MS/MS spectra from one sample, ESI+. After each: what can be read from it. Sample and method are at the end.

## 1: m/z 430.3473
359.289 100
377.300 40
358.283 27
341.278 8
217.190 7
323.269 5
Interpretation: Unknown. Elutes at 218 s.

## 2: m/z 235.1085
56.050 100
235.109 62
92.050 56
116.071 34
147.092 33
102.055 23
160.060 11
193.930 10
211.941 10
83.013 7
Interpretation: Composition C12H15N2O3+; not identified further. Elutes at 174 s.
Peak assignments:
- 235.109 precursor
- 147.092 C9H11N2+ (loss of C3H4O3)
- 116.071 C5H10NO2+
- 102.055 C4H8NO2+
- 92.050 C6H6N+
- 83.013 C4H3O2+
- 56.050 C3H6N+

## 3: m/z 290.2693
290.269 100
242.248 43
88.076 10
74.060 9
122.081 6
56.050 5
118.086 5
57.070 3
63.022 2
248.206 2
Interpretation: Composition C16H36NO3+; not identified further. Elutes at 226 s.
Peak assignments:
- 290.269 precursor
- 242.248 C15H32NO+ (loss of CH4O2)
- 122.081 C4H12NO3+
- 118.086 C5H12NO2+
- 88.076 C4H10NO+
- 74.060 C3H8NO+
- 63.022 C5H3+
- 57.070 C4H9+
- 56.050 C3H6N+

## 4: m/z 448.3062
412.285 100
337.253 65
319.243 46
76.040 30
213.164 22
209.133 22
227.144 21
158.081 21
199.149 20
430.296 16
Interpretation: glycocholic acid, C26H43NO6, [M+H-H2O]+, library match (level 2). SMILES C1(O)CCC2(C)C(C1)CC(O)C1C2CC(O)C2(C)C(C(C)CCC(=O)NCC(=O)O)CCC12. Elutes at 184 s.
Peak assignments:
- 430.296 C26H40NO4+ (loss of H2O)
- 412.285 C26H38NO3+ (loss of 2 H2O)
- 337.253 C24H33O+
- 319.243 C24H31+
- 227.144 C16H19O+
- 213.164 C16H21+
- 209.133 C16H17+
- 199.149 C15H19+
- 158.081 C7H12NO3+ (*C(C)CCC(=O)NCC(=O)O)
- 76.040 C2H6NO2+

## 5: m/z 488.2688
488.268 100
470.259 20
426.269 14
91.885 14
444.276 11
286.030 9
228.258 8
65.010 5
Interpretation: Unknown. Elutes at 225 s.

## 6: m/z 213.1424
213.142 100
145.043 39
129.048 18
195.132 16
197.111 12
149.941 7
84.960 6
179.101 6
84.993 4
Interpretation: Unknown. Elutes at 125 s.

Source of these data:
Source: Homo sapiens
Instrument: Q Exactive
Study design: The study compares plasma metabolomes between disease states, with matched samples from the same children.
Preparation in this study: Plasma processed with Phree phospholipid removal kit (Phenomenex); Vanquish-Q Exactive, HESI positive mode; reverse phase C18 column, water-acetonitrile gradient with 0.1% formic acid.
Sample metadata: clinical group: other illness (unspecified); method: C18 reverse phase, positive mode, Q Exactive; extract: methanol-water 4:1; material: blood plasma
Data set: Kawasaki Disease - Blood Plasma - Untargeted LC-MS
